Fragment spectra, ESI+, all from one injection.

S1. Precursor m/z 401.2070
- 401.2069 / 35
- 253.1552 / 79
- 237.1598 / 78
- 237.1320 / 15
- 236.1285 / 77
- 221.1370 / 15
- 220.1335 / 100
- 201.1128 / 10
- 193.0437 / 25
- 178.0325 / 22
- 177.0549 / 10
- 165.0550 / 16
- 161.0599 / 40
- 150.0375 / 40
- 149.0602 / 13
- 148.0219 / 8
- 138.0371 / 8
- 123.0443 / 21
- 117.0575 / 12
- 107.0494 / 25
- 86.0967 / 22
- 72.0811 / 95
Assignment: Ion C22H29N2O5+, likely [M+H]+ of C22H28N2O5; structure open. Likely class: Phenols. Confidence 0.91. It comes off at 2.8 min.
Candidates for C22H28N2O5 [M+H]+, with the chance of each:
- 0.22 O=C(CCc1ccc(O)cc1)NCCCCNC(=O)CCc1ccc(O)c(O)c1 (in silico)
- 0.78 not listed
Peak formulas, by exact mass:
- 72.0811 = C4H10N+
- 86.0967 = C5H12N+
- 107.0494 = C7H7O+
- 117.0575 = C8H7N+•
- 123.0443 = C7H7O2+
- 149.0602 = C9H9O2+
- 161.0599 = C10H9O2+
- 165.0550 = C9H9O3+
- 177.0549 = C10H9O3+
- 201.1128 = C10H17O4+
- 220.1335 = C13H18NO2+
- 236.1285 = C13H18NO3+
- 237.1598 = C13H21N2O2+
- 253.1552 = C13H21N2O3+
- 401.2069 = precursor

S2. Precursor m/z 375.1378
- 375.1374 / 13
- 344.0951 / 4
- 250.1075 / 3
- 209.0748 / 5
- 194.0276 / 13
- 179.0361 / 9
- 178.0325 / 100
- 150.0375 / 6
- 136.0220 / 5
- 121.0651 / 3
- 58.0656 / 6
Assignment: Ion C19H23N2O4S+, likely [M+H]+ of C19H22N2O4S; structure open. Likely class: Benzothiazepines. Confidence 0.95. It comes off at 2.9 min.
Peak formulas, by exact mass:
- 58.0656 = C3H8N+
- 136.0220 = C7H6NS+
- 150.0375 = C8H8NS+
- 178.0325 = C9H8NOS+
- 194.0276 = C9H8NO2S+
- 209.0748 = C10H13N2OS+
- 375.1374 = precursor

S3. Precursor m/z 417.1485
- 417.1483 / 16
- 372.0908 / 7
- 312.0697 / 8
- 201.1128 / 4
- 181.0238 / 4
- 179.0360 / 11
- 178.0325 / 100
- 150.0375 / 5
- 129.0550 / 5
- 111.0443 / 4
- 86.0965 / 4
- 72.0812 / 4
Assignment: Ion C21H25N2O5S+, likely [M+H]+ of C21H24N2O5S; structure open. Likely class: Benzothiazepines. Confidence 0.96. It comes off at 2.9 min.
Candidates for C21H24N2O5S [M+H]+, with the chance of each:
- 0.06 COc1ccc(C2Sc3ccccc3N(CCN(C)O)C(=O)C2OC(C)=O)cc1
- 0.05 CC(=O)OC1C(=O)N(CCN(C)C)c2ccccc2SC1c1ccc(O)c(O)c1 (in silico)
- 0.04 CC(=O)OC1C(=O)N(CCN(C)C)c2ccccc2SC1c1ccc(O)cc1O (in silico)
- 0.85 not listed
Peak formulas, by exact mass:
- 72.0812 = C4H10N+
- 129.0550 = C6H9O3+
- 150.0375 = C8H8NS+
- 178.0325 = C9H8NOS+
- 201.1128 = C10H17O4+
- 312.0697 = C17H14NO3S+
- 372.0908 = C19H18NO5S+ (C2H7N lost)
- 417.1483 = precursor

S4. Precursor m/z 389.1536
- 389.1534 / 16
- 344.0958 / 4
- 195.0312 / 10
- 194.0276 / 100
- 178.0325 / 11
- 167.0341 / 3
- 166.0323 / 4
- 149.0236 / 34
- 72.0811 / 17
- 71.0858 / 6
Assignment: Ion formula probably C20H25N2O4S+. Confidence 0.59. It comes off at 2.9 min.
Peak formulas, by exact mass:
- 71.0858 = C5H11+
- 72.0811 = C4H10N+
- 149.0236 = C8H5O3+
- 166.0323 = C8H8NOS+
- 178.0325 = C9H8NOS+
- 194.0276 = C9H8NO2S+
- 344.0958 = C18H18NO4S+ (C2H7N lost)
- 389.1534 = precursor

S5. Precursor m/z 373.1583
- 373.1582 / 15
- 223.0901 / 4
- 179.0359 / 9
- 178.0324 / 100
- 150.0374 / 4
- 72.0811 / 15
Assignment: [M+H]+ of Desacetyldiltiazem (C20H24N2O3S); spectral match. COc1ccc(C2Sc3ccccc3N(CCN(C)C)C(=O)C2O)cc1. Class: Benzothiazepines. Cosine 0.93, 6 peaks. It comes off at 3.2 min.
Peak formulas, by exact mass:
- 150.0374 = C8H8NS+
- 178.0324 = C9H8NOS+
- 223.0901 = C11H15N2OS+
- 373.1582 = precursor

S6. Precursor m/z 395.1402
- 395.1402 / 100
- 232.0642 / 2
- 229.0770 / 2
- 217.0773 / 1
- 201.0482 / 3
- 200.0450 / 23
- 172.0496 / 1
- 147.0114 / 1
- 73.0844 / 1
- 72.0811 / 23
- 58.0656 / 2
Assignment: Best structure, with high confidence: Desacetyldiltiazem, COc1ccc(C2Sc3ccccc3N(CCN(C)C)C(=O)C2O)cc1 (C20H24N2O3S, [M+Na]+). Likely class: Benzothiazepines. This ion alone may not settle the call. Confidence 0.91. It comes off at 3.2 min.
Peak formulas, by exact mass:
- 58.0656 = C3H8N+ dimethyliminium
- 72.0811 = C4H10N+ (piece *CCN(C)C)
- 200.0450 = C10H9NaO3+•
- 229.0770 = C11H14N2NaS+
- 395.1402 = precursor

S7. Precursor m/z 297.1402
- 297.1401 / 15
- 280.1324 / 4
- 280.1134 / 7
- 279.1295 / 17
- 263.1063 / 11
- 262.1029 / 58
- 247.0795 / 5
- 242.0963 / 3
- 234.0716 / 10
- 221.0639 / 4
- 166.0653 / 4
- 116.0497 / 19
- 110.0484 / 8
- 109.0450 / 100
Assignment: Didesmethyl-citalopram, C18H17FN2O, [M+H]+, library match (level 2). SMILES N#Cc1ccc2c(c1)COC2(CCCN)c1ccc(F)cc1. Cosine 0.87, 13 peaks. It comes off at 3.4 min.
Peak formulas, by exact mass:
- 109.0450 = C7H6F+ fluorobenzyl
- 116.0497 = C8H6N+
- 166.0653 = C12H8N+
- 234.0716 = C16H9FN+ (C2H9NO lost)
- 262.1029 = C18H13FN+ (H2O + NH3 lost)
- 279.1295 = C18H16FN2+ (H2O lost)
- 280.1134 = C18H15FNO+ (NH3 lost)
- 297.1401 = precursor

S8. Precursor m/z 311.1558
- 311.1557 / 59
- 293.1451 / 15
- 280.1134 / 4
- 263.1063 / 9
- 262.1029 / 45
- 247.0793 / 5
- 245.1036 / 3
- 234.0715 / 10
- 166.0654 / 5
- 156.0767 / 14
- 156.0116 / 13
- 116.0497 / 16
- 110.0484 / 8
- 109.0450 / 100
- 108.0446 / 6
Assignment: Formula C19H19FN2O, ion [M+H]+. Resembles N-desmethyl-citalopram (CNCCCC1(c2ccc(F)cc2)OCc2cc(C#N)ccc21) but not peak for peak; possibly an isomer. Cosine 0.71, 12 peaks. It comes off at 3.4 min.
Peak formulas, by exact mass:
- 109.0450 = C7H6F+
- 166.0654 = C12H8N+
- 234.0715 = C16H9FN+ (C3H11NO lost)
- 262.1029 = C18H13FN+ (CH7NO lost)
- 293.1451 = C19H18FN2+ (H2O lost)
- 311.1557 = precursor

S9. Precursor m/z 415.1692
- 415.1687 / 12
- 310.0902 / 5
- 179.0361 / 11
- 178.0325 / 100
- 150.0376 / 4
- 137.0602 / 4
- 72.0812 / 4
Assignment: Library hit: Diltiazem; C22H26N2O4S; [M+H]+; COc1ccc(C2Sc3ccccc3N(CCN(C)C)C(=O)C2OC(C)=O)cc1. A positional isomer or stereoisomer could give the same spectrum. Belongs to Organoheterocyclic compounds / Benzothiazepines. It comes off at 3.7 min.
Peak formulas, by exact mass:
- 72.0812 = C4H10N+ (piece *CCN(C)C)
- 137.0602 = C8H9O2+
- 150.0376 = C8H8NS+
- 178.0325 = C9H8NOS+
- 310.0902 = C18H16NO2S+
- 415.1687 = precursor

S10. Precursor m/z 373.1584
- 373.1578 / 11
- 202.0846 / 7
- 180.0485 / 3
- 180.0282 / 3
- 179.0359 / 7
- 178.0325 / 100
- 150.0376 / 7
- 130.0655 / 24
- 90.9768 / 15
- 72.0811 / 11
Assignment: Best structure, with high confidence: Desacetyldiltiazem, COc1ccc(C2Sc3ccccc3N(CCN(C)C)C(=O)C2O)cc1 (C20H24N2O3S, [M+H]+). Likely class: Benzothiazepines. Confidence 0.94. It comes off at 3.7 min.
Candidates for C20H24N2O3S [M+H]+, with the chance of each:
- 0.94 Desacetyldiltiazem, COc1ccc(C2Sc3ccccc3N(CCN(C)C)C(=O)C2O)cc1
- 0.06 not listed
Peak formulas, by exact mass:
- 72.0811 = C4H10N+ (piece *CCN(C)C)
- 130.0655 = C9H8N+
- 150.0376 = C8H8NS+
- 178.0325 = C9H8NOS+
- 373.1578 = precursor

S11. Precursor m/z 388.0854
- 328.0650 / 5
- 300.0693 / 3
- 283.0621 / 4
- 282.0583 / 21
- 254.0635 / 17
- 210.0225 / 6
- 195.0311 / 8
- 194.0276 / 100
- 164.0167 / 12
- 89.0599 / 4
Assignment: Ion C19H18NO6S+, likely [M+H]+ of C19H17NO6S; structure open. Confidence 0.93. It comes off at 3.8 min.
Peak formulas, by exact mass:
- 164.0167 = C8H6NOS+
- 194.0276 = C9H8NO2S+
- 210.0225 = C9H8NO3S+
- 254.0635 = C15H12NOS+
- 282.0583 = C16H12NO2S+
- 328.0650 = C17H14NO4S+ (C2H4O2 lost)

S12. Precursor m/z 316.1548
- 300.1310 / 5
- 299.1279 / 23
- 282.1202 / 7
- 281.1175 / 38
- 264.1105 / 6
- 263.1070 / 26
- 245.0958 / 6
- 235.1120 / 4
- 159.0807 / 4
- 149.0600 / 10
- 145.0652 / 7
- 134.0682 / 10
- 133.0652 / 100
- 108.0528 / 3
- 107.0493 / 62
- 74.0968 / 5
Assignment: [M+NH4]+, C18H18O4, C1(=O)OCC(Cc2cccc(O)c2)C1Cc1cccc(O)c1, Enterolactone [level 2] Stereochemistry is not determined. Compound class: Lignans, neolignans and related compounds > Furanoid lignans. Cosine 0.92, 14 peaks. It comes off at 3.8 min.
Peak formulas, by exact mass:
- 107.0493 = C7H7O+ (piece *Cc1cccc(O)c1)
- 133.0652 = C9H9O+
- 145.0652 = C10H9O+
- 149.0600 = C9H9O2+
- 159.0807 = C11H11O+
- 235.1120 = C17H15O+ (CH7NO3 lost)
- 245.0958 = C18H13O+ (H9NO3 lost)
- 263.1070 = C18H15O2+ (2 H2O + NH3 lost)
- 281.1175 = C18H17O3+ (H2O + NH3 lost)
- 299.1279 = C18H19O4+ (NH3 lost)

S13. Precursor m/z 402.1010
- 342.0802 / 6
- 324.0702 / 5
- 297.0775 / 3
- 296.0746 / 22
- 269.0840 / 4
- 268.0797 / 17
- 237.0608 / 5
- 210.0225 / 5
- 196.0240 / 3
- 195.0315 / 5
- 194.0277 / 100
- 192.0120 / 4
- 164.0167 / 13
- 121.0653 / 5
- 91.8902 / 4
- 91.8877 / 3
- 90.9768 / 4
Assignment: Ion C20H20NO6S+, likely [M+H]+ of C20H19NO6S; structure open. Confidence 0.95. It comes off at 4.4 min.
Candidates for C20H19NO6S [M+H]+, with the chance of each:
- 0.39 COc1ccc(C2Sc3ccccc3N(CC(=O)O)C(=O)C2OC(C)=O)cc1
- 0.61 not listed
Peak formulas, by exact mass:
- 121.0653 = C8H9O+
- 164.0167 = C8H6NOS+
- 194.0277 = C9H8NO2S+
- 210.0225 = C9H8NO3S+
- 268.0797 = C16H14NOS+
- 296.0746 = C17H14NO2S+
- 324.0702 = C18H14NO3S+ (C2H6O3 lost)
- 342.0802 = C18H16NO4S+ (C2H4O2 lost)

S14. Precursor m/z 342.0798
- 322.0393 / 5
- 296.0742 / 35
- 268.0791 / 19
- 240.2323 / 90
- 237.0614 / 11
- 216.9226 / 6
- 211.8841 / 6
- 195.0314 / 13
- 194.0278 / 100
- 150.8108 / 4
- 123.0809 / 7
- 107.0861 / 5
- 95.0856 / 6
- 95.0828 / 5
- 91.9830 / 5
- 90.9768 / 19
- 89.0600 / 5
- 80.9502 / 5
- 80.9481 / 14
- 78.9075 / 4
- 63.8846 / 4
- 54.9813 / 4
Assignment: Ion C18H16NO4S+, likely [M+H]+ of C18H15NO4S; structure open. Confidence 0.92. It comes off at 4.4 min.
Candidates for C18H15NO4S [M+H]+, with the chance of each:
- 0.10 COc1ccc(C=C2Sc3ccccc3N(CC(=O)O)C2=O)cc1
- 0.90 not listed
Peak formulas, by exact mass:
- 107.0861 = C8H11+
- 123.0809 = C8H11O+
- 194.0278 = C9H8NO2S+
- 237.0614 = C15H11NS+•
- 268.0791 = C16H14NOS+ (C2H2O3 lost)
- 296.0742 = C17H14NO2S+ (CH2O2 lost)

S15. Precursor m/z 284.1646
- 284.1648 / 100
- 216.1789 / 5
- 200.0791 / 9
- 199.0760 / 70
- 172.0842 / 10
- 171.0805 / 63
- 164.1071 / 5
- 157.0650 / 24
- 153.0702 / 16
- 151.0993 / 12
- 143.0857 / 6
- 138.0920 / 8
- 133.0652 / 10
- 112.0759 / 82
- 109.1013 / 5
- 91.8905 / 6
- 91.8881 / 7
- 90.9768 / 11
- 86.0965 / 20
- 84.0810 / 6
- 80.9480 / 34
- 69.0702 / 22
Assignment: Ion C18H22NO2+, likely [M+H]+ of C18H21NO2; structure open. Confidence 0.97. It comes off at 4.4 min.
Candidates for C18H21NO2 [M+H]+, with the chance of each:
- 0.14 O=C(C=CC=CC=Cc1ccc(O)cc1)N1CCCCC1 (in silico)
- 0.86 not listed
Peak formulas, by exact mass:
- 69.0702 = C5H9+
- 84.0810 = C5H10N+
- 86.0965 = C5H12N+
- 109.1013 = C8H13+
- 112.0759 = C6H10NO+
- 133.0652 = C9H9O+
- 138.0920 = C8H12NO+
- 143.0857 = C11H11+
- 151.0993 = C9H13NO+•
- 153.0702 = C12H9+
- 157.0650 = C11H9O+
- 164.1071 = C10H14NO+
- 171.0805 = C12H11O+
- 199.0760 = C13H11O2+ (C5H11N lost)
- 284.1648 = precursor

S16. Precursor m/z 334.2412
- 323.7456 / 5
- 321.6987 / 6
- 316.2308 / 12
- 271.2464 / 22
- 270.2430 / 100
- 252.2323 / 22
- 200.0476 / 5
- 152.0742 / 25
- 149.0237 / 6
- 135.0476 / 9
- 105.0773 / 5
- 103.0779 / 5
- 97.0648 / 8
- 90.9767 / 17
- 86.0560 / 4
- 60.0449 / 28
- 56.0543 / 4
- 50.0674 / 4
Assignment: Ion C17H36NO3S+, likely [M+H]+ of C17H35NO3S; structure open. Confidence 0.91. It comes off at 4.5 min.
Candidates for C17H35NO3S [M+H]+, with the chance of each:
- 0.19 CCCCCCCCCCCC(=O)NC(CO)CCS(C)=O (in silico)
- 0.81 not listed
Peak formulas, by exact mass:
- 60.0449 = C2H6NO+
- 97.0648 = C6H9O+
- 135.0476 = C5H11O2S+
- 152.0742 = C5H14NO2S+
- 252.2323 = C16H30NO+ (CH6O2S lost)
- 270.2430 = C16H32NO2+ (CH4OS lost)
- 316.2308 = C17H34NO2S+ (H2O lost)

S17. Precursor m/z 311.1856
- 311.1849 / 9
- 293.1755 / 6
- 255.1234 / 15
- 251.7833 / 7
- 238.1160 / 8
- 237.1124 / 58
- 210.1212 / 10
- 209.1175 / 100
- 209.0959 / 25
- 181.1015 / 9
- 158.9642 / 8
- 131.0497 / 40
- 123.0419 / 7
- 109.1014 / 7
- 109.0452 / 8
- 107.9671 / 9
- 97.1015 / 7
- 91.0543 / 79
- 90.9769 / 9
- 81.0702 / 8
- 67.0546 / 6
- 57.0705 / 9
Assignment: Ion formula probably C17H27O5+. Confidence 0.76. It comes off at 4.6 min.
Peak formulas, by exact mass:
- 57.0705 = C4H9+
- 67.0546 = C5H7+
- 81.0702 = C6H9+
- 91.0543 = C7H7+
- 97.1015 = C7H13+
- 109.1014 = C8H13+
- 131.0497 = C9H7O+
- 181.1015 = C14H13+
- 209.0959 = C15H13O+
- 209.1175 = C12H17O3+
- 237.1124 = C13H17O4+ (C4H10O lost)
- 255.1234 = C13H19O5+ (C4H8 lost)
- 293.1755 = C17H25O4+ (H2O lost)
- 311.1849 = precursor

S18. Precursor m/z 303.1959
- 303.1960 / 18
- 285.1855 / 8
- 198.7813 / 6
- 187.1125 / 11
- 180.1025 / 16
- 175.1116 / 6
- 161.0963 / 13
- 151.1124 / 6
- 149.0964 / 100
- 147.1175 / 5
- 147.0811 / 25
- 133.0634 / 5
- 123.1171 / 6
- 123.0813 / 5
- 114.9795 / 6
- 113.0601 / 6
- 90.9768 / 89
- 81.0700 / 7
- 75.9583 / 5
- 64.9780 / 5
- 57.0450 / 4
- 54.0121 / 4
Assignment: The ion is C19H27O3+. Confidence 0.91. It comes off at 4.6 min.
Candidates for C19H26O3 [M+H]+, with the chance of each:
- 0.04 C=C(C)C(=O)OC1CCC2=CC(=O)C(=C(C)C)CC2(C)C1C
- 0.04 CC(C)c1ccc2c(c1O)CCC1C(=O)C(CO)CCC21C
- 0.03 COc1cc2c(cc1C)CCC1C(C)(C(=O)O)CCCC21C
- 0.89 not listed
Peak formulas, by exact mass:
- 81.0700 = C6H9+
- 113.0601 = C6H9O2+
- 123.0813 = C8H11O+
- 123.1171 = C9H15+
- 147.0811 = C10H11O+
- 147.1175 = C11H15+
- 149.0964 = C10H13O+
- 151.1124 = C10H15O+
- 161.0963 = C11H13O+
- 175.1116 = C12H15O+
- 187.1125 = C13H15O+
- 285.1855 = C19H25O2+ (H2O lost)
- 303.1960 = precursor

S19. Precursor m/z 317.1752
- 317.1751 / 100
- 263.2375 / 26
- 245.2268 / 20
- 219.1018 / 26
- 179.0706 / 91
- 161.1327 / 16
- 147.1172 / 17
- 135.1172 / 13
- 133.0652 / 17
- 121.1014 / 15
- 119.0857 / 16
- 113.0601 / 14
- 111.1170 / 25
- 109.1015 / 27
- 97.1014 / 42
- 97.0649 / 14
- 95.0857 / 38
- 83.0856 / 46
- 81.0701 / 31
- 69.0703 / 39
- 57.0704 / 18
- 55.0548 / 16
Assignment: The ion is C19H25O4+. Confidence 0.99. It comes off at 4.6 min.
Peak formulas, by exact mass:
- 55.0548 = C4H7+
- 57.0704 = C4H9+
- 69.0703 = C5H9+
- 81.0701 = C6H9+
- 83.0856 = C6H11+
- 95.0857 = C7H11+
- 97.0649 = C6H9O+
- 97.1014 = C7H13+
- 109.1015 = C8H13+
- 111.1170 = C8H15+
- 113.0601 = C6H9O2+
- 119.0857 = C9H11+
- 121.1014 = C9H13+
- 133.0652 = C9H9O+
- 135.1172 = C10H15+
- 147.1172 = C11H15+
- 161.1327 = C12H17+
- 179.0706 = C10H11O3+
- 219.1018 = C13H15O3+ (C6H10O lost)
- 317.1751 = precursor

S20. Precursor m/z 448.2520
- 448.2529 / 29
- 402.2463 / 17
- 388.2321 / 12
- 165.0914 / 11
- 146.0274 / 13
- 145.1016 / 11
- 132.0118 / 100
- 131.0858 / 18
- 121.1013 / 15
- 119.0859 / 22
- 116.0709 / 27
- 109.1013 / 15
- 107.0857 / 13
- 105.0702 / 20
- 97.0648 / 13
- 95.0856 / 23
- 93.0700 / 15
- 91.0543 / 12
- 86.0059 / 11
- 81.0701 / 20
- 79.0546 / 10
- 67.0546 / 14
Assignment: Ion formula probably C25H38NO4S+. Confidence 0.83. It comes off at 4.8 min.
Peak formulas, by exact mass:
- 67.0546 = C5H7+
- 79.0546 = C6H7+
- 81.0701 = C6H9+
- 86.0059 = C3H4NS+
- 91.0543 = C7H7+
- 93.0700 = C7H9+
- 95.0856 = C7H11+
- 97.0648 = C6H9O+
- 105.0702 = C8H9+
- 107.0857 = C8H11+
- 109.1013 = C8H13+
- 116.0709 = C5H10NO2+
- 119.0859 = C9H11+
- 121.1013 = C9H13+
- 131.0858 = C10H11+
- 132.0118 = C4H6NO2S+
- 145.1016 = C11H13+
- 146.0274 = C5H8NO2S+
- 165.0914 = C10H13O2+
- 388.2321 = C23H34NO2S+ (C2H4O2 lost)
- 402.2463 = C24H36NO2S+ (CH2O2 lost)
- 448.2529 = precursor

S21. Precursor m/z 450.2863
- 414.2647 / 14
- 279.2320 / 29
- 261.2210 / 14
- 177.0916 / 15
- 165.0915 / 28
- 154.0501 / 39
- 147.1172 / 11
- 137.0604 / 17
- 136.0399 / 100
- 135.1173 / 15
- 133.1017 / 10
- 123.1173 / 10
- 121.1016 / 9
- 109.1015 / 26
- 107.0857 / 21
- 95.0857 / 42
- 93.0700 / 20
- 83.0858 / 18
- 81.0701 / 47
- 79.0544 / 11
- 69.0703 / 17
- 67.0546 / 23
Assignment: Ion C25H40NO6+, likely [M+H]+ of C25H39NO6; structure open. Confidence 0.94. It comes off at 5.0 min.
Peak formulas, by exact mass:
- 67.0546 = C5H7+
- 69.0703 = C5H9+
- 79.0544 = C6H7+
- 81.0701 = C6H9+
- 83.0858 = C6H11+
- 93.0700 = C7H9+
- 95.0857 = C7H11+
- 107.0857 = C8H11+
- 109.1015 = C8H13+
- 121.1016 = C9H13+
- 123.1173 = C9H15+
- 133.1017 = C10H13+
- 135.1173 = C10H15+
- 136.0399 = C7H6NO2+
- 137.0604 = C8H9O2+
- 147.1172 = C11H15+
- 154.0501 = C7H8NO3+
- 165.0915 = C10H13O2+
- 177.0916 = C11H13O2+
- 261.2210 = C18H29O+
- 279.2320 = C18H31O2+
- 414.2647 = C25H36NO4+ (2 H2O lost)

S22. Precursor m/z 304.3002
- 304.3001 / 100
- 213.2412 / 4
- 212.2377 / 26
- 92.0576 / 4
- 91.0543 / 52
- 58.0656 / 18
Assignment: The ion is C21H38N+. Likely class: Benzene and substituted derivatives. Confidence 1.00. It comes off at 5.0 min.
Peak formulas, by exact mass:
- 58.0656 = C3H8N+
- 91.0543 = C7H7+
- 212.2377 = C14H30N+ (C7H8 lost)
- 304.3001 = precursor

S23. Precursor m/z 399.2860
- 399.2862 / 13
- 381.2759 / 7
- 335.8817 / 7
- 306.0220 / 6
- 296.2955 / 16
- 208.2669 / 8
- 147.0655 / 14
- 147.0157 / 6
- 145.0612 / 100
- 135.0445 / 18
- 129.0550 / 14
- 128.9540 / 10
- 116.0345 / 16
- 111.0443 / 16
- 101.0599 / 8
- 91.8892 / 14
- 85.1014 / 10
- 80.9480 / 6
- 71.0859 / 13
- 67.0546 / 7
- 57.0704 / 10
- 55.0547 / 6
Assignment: The ion is C21H39N2O5+. This ion alone may not settle the call. Confidence 0.93. It comes off at 5.2 min.
Peak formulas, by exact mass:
- 55.0547 = C4H7+
- 57.0704 = C4H9+
- 67.0546 = C5H7+
- 71.0859 = C5H11+
- 85.1014 = C6H13+
- 101.0599 = C5H9O2+
- 111.0443 = C6H7O2+
- 116.0345 = C4H6NO3+
- 129.0550 = C6H9O3+
- 135.0445 = C8H7O2+
- 145.0612 = C5H9N2O3+
- 296.2955 = C19H38NO+
- 381.2759 = C21H37N2O4+ (H2O lost)
- 399.2862 = precursor

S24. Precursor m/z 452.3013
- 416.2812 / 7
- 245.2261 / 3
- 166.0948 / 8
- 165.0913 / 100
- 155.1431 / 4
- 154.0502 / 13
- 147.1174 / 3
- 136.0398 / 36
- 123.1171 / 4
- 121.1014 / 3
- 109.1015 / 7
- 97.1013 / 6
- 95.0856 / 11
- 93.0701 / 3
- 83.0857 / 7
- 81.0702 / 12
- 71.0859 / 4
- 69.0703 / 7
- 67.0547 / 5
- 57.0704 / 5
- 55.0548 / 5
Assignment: Ion formula probably C25H42NO6+. Confidence 0.87. It comes off at 5.2 min.
Peak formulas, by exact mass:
- 55.0548 = C4H7+
- 57.0704 = C4H9+
- 67.0547 = C5H7+
- 69.0703 = C5H9+
- 71.0859 = C5H11+
- 81.0702 = C6H9+
- 83.0857 = C6H11+
- 95.0856 = C7H11+
- 97.1013 = C7H13+
- 109.1015 = C8H13+
- 123.1171 = C9H15+
- 136.0398 = C7H6NO2+
- 154.0502 = C7H8NO3+
- 165.0913 = C10H13O2+
- 416.2812 = C25H38NO4+ (2 H2O lost)

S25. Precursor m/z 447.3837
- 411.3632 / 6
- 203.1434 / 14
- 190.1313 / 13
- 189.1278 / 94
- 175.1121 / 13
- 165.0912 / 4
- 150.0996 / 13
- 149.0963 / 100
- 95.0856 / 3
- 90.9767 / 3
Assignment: Ion C29H51O3+, likely [M+H]+ of C29H50O3; structure open. Likely class: Prenol lipids. Confidence 0.96. It comes off at 5.3 min.
Candidates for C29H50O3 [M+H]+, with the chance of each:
- 0.07 13-hydroxy-alpha-tocopherol, Cc1c(C)c2c(c(C)c1O)CCC(C)(CCCC(C)CCCC(C)CCCC(C)CO)O2
- 0.05 Cc1c(C)c2c(c(C)c1O)CCC(C)(CCCC(C)CCCC(C)CCCC(C)(C)O)O2
- 0.03 Tocopherylquinone, CC1=C(C)C(=O)C(CCC(C)(O)CCCC(C)CCCC(C)CCCC(C)C)=C(C)C1=O
- 0.85 not listed
Peak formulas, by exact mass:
- 149.0963 = C10H13O+
- 175.1121 = C12H15O+
- 189.1278 = C13H17O+
- 203.1434 = C14H19O+
- 411.3632 = C29H47O+ (2 H2O lost)

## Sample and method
Organism or sample type: Homo sapiens
Mass spectrometer: Q Exactive
Preparation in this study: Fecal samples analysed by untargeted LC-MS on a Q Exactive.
Clinical group: inflammatory bowel disease
Material: feces
Title: IBD Stool Samples Metabolomics
